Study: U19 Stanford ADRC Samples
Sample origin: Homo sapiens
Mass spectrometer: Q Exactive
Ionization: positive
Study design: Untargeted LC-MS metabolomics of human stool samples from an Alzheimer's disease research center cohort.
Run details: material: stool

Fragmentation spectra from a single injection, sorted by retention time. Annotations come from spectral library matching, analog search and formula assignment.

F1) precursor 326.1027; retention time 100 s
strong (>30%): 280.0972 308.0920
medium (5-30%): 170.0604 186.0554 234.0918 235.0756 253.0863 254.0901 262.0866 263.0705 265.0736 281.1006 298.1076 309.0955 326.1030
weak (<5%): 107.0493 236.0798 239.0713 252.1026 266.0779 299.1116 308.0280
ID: Fragment formulas: 308.0920 C18H14NO4+, 280.0972 C17H14NO3+, 253.0863 C16H13O3+. Likely formula C18H15NO5 ([M+H]+, ion C18H16NO5+). Estimated probability 0.96.

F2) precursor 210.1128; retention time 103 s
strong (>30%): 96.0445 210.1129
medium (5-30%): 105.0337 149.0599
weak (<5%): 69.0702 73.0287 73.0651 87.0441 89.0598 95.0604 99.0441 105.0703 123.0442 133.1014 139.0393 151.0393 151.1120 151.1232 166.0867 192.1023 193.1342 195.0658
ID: Fragments: 149.0599 C9H9O2+, 105.0337 C7H5O+, 96.0445 C5H6NO+. Ion formula C11H16NO3+; adduct and structure open. Estimated probability 0.98.

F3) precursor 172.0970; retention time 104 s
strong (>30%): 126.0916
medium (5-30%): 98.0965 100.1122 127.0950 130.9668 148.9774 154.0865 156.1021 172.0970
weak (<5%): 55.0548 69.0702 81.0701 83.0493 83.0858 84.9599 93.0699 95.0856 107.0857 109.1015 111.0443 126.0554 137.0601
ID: Likely formula C8H13NO3 ([M+H]+, ion C8H14NO3+). Likely class: Carboxylic acids and derivatives. Estimated probability 0.91.

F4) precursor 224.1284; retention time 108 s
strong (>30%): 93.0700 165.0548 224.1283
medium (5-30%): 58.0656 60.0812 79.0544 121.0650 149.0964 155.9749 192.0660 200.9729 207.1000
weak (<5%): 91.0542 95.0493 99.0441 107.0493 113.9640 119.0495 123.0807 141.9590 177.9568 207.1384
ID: Peaks explained: 165.0548 C9H9O3+, 121.0650 C8H9O+, 93.0700 C7H9+. Ion formula C12H18NO3+; adduct and structure open. Estimated probability 1.00.

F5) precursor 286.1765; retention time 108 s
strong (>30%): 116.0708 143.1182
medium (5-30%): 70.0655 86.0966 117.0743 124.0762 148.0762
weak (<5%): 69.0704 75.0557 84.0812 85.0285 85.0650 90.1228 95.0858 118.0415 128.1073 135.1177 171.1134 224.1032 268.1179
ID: Likely formula C13H23N3O4 ([M+H]+, ion C13H24N3O4+). Likely class: Carboxylic acids and derivatives. Estimated probability 0.96.
Candidates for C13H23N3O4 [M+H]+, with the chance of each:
  0.51 Ala-Val-Pro, CC(N)C(=O)NC(C(=O)N1CCCC1C(=O)O)C(C)C
  0.04 Val-Ala-Pro, CC(NC(=O)C(N)C(C)C)C(=O)N1CCCC1C(=O)O
  0.04 CC(C)CC(N)C(=O)NCC(=O)N1CCCC1C(=O)O
  0.41 something else

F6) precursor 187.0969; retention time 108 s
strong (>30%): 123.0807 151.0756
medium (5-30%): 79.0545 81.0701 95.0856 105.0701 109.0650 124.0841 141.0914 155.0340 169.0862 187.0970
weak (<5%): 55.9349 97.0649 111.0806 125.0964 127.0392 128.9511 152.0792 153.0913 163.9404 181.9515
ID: Fragments: 151.0756 C9H11O2+, 123.0807 C8H11O+, 95.0856 C7H11+, 81.0701 C6H9+. Level 3: related to the [M+H]+ ion of Azelaic acid, O=C(O)CCCCCCCC(=O)O, with -H2 (-2.0157 Da). 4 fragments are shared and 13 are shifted. That gives C9H14O4 ([M+H]+). Treat the relationship as a lead only.

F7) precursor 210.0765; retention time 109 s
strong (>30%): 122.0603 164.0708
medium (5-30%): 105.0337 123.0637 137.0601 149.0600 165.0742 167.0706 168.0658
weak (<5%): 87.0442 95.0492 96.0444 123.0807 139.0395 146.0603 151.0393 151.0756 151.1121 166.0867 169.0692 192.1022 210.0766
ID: Main product ions: 164.0708 C9H10NO2+, 122.0603 C7H8NO+. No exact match. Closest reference: N-Acetyl-3-hydroxy-L-tyrosine, CC(=O)NC(Cc1ccc(O)c(O)c1)C(=O)O ([M+H]+ 240.0866), shifted by -30.0106 (-CH2O). (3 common, 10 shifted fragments) Ion C10H12NO4+, neutral C10H11NO4. The formula is firmer than the structure.

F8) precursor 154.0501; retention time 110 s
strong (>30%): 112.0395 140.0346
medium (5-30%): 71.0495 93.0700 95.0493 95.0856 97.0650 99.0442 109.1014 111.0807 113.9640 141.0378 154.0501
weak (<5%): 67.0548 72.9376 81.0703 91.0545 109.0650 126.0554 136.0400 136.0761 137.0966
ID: Peaks explained: 140.0346 C6H6NO3+, 112.0395 C5H6NO2+, 99.0442 C5H7O2+, 95.0493 C6H7O+, 71.0495 C4H7O+. Likely formula C7H7NO3 ([M+H]+, ion C7H8NO3+). Estimated probability 0.98.

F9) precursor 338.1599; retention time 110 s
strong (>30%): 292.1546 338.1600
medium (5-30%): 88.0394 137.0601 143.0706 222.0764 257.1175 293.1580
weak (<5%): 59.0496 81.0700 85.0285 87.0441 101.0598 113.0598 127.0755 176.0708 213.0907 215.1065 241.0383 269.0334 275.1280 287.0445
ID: Main product ions: 292.1546 C16H22NO4+, 137.0601 C8H9O2+, 88.0394 C3H6NO2+. Likely formula C17H23NO6 ([M+H]+, ion C17H24NO6+). Estimated probability 0.90.

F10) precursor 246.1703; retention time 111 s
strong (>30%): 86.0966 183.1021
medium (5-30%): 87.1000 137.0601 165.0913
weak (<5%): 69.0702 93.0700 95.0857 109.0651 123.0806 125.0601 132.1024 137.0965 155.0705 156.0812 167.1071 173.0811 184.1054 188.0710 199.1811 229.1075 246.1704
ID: Peaks explained: 183.1021 C10H15O3+, 165.0913 C10H13O2+, 86.0966 C5H12N+. Ion formula C12H24NO4+; adduct and structure open. Likely class: Carboxylic acids and derivatives. Estimated probability 1.00.

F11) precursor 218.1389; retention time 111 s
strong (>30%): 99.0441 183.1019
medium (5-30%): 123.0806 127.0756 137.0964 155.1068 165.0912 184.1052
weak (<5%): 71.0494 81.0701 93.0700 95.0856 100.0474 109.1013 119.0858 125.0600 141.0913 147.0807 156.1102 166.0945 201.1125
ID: Main product ions: 183.1019 C10H15O3+, 165.0912 C10H13O2+, 155.1068 C9H15O2+, 137.0964 C9H13O+, 123.0806 C8H11O+, 99.0441 C5H7O2+. Likely formula C10H16O4 ([M+NH4]+, ion C10H20NO4+). Estimated probability 0.99.
Candidates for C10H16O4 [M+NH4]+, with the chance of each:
  0.18 6,9-dioxo-decanoic acid, CC(=O)CCC(=O)CCCCC(=O)O
  0.82 something else

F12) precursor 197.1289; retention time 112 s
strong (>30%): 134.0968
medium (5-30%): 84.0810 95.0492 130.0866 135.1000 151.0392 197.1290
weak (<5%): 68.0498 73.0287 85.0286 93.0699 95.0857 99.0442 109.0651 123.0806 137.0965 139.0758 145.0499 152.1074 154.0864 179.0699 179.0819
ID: Assigned ions: 134.0968 C9H12N+, 130.0866 C6H12NO2+, 95.0492 C6H7O+, 84.0810 C5H10N+. Ion formula C10H17N2O2+; adduct and structure open. Likely class: Carboxylic acids and derivatives. Estimated probability 0.94.

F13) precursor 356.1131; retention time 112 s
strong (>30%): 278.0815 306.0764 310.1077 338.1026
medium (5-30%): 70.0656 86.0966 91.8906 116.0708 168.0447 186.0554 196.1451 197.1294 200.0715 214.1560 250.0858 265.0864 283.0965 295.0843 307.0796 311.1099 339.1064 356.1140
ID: Assigned ions: 338.1026 C19H16NO5+, 310.1077 C18H16NO4+, 306.0764 C18H12NO4+, 278.0815 C17H12NO3+. Likely formula C19H17NO6 ([M+H]+, ion C19H18NO6+). Estimated probability 0.92.

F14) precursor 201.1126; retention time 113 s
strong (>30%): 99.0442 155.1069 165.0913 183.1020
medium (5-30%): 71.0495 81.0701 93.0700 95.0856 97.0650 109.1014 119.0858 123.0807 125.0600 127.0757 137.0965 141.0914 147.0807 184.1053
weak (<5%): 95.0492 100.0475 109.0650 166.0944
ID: Main product ions: 183.1020 C10H15O3+, 99.0442 C5H7O2+. Ion formula C10H17O4+; adduct and structure open. Estimated probability 1.00.

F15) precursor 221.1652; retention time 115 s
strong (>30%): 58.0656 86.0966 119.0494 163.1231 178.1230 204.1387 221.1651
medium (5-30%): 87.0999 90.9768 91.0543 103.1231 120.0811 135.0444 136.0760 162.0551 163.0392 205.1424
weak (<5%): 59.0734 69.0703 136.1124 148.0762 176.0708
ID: Fragments: 204.1387 C13H18NO+, 178.1230 C11H16NO+, 163.1231 C10H15N2+, 119.0494 C8H7O+, 86.0966 C5H12N+, 58.0656 C3H8N+. Likely formula C13H20N2O ([M+H]+, ion C13H21N2O+). Likely class: Benzene and substituted derivatives. Estimated probability 0.94.
Candidates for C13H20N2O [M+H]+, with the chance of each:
  0.20 N-(5-aminopentyl)-2-phenylacetamide, NCCCCCNC(=O)Cc1ccccc1 (in silico)
  0.80 something else

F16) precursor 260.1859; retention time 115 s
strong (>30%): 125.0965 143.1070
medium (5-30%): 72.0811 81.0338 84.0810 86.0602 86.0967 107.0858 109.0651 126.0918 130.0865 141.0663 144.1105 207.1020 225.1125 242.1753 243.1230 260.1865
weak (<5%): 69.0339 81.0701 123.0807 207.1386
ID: Fragments: 242.1753 C13H24NO3+, 143.1070 C8H15O2+, 125.0965 C8H13O+, 107.0858 C8H11+. Ion formula C13H26NO4+; adduct and structure open. Estimated probability 0.99.

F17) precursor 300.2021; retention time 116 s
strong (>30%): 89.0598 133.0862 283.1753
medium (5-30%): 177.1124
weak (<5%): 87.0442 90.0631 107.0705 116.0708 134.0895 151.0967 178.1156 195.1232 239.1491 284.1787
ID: Peaks explained: 133.0862 C6H13O3+, 89.0598 C4H9O2+. Hexaethylene glycol, OCCOCCOCCOCCOCCOCCO; C12H26O7, [M+NH4]+. No standard was run. Likely class: Organooxygen compounds. Estimated probability 0.94.
Candidates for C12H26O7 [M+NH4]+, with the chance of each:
  0.94 Hexaethylene glycol, OCCOCCOCCOCCOCCOCCO
  0.06 something else

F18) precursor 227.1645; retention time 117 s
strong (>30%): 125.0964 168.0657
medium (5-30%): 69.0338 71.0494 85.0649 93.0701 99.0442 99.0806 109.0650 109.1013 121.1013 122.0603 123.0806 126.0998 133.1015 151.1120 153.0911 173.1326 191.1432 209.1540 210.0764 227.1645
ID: Peaks explained: 209.1540 C13H21O2+, 125.0964 C8H13O+, 123.0806 C8H11O+. Likely formula C13H22O3 ([M+H]+, ion C13H23O3+). Estimated probability 0.96.

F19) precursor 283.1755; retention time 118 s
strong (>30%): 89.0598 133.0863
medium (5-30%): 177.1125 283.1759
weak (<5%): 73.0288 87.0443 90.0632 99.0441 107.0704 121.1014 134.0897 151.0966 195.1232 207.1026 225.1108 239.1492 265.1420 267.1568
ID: Main product ions: 133.0863 C6H13O3+, 89.0598 C4H9O2+. [M+H]+ of Hexaethylene glycol (C12H26O7); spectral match. OCCOCCOCCOCCOCCOCCO. (Organooxygen compounds) Possibly an in-source product of F17.

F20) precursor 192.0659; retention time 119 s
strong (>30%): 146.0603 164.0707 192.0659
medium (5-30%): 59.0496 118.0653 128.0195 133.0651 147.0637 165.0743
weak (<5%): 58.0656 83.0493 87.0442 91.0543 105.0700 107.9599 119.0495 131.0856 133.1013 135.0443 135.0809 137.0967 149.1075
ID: Fragment formulas: 164.0707 C9H10NO2+, 146.0603 C9H8NO+, 133.0651 C9H9O+. Ion formula C10H10NO3+; adduct and structure open. Estimated probability 0.99.

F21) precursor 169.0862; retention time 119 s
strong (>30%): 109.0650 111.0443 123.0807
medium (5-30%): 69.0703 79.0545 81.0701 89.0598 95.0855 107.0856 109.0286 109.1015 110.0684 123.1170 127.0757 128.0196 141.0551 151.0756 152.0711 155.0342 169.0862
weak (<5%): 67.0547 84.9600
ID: Peaks explained: 151.0756 C9H11O2+, 123.0807 C8H11O+, 111.0443 C6H7O2+, 109.0650 C7H9O+. Ion formula C9H13O3+; adduct and structure open. Estimated probability 1.00.
Candidates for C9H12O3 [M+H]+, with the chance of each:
  0.09 3-methyl-2-(3-oxobutyl)-2H-furan-5-one, CC(=O)CCC1OC(=O)C=C1C
  0.04 Epoxyoxophorone, CC1(C)CC(=O)C2OC2(C)C1=O
  0.03 2-(3-oxobutyl)cyclopentane-1,3-dione, CC(=O)CCC1C(=O)CCC1=O
  0.03 CC(=O)CCC1=C(C)COC1=O (in silico)
  0.81 something else

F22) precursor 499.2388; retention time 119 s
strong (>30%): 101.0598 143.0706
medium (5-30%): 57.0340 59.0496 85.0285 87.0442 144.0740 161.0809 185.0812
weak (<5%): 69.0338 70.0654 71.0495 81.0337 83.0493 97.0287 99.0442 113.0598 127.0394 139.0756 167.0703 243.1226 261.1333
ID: Assigned ions: 185.0812 C9H13O4+, 161.0809 C7H13O4+, 143.0706 C7H11O3+, 101.0598 C5H9O2+, 85.0285 C4H5O2+, 59.0496 C3H7O+. Ion formula C21H39O13+; adduct and structure open. Estimated probability 0.94.

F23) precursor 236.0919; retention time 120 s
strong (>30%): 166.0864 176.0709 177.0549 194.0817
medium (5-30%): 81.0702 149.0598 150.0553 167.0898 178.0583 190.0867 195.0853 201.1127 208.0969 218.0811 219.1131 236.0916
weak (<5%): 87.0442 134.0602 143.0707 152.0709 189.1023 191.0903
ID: Peaks explained: 194.0817 C10H12NO3+, 177.0549 C10H9O3+, 176.0709 C10H10NO2+, 166.0864 C9H12NO2+. Likely formula C12H13NO4 ([M+H]+, ion C12H14NO4+). Estimated probability 0.84.

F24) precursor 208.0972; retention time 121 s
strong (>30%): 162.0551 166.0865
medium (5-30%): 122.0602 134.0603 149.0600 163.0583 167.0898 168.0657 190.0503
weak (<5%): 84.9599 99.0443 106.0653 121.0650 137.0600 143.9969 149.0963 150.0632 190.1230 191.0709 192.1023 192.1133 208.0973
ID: Fragment formulas: 168.0657 C8H10NO3+, 166.0865 C9H12NO2+, 162.0551 C9H8NO2+, 149.0600 C9H9O2+, 134.0603 C8H8NO+, 122.0602 C7H8NO+. Ion formula C11H14NO3+; adduct and structure open. Possibly formed in the source. Estimated probability 0.99.

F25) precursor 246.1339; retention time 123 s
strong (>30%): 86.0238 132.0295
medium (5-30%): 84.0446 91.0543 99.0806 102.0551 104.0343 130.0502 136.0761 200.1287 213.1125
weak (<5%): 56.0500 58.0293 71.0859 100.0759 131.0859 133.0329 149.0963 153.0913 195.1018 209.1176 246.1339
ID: Fragments: 136.0761 C8H10NO+, 132.0295 C4H6NO4+, 86.0238 C3H4NO2+. Likely formula C11H19NO5 ([M+H]+, ion C11H20NO5+). Likely class: Carboxylic acids and derivatives. Estimated probability 0.99.
Candidates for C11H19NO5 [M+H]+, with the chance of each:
  0.11 CCCCCC(=O)CC(NCC(=O)O)C(=O)O (in silico)
  0.89 something else
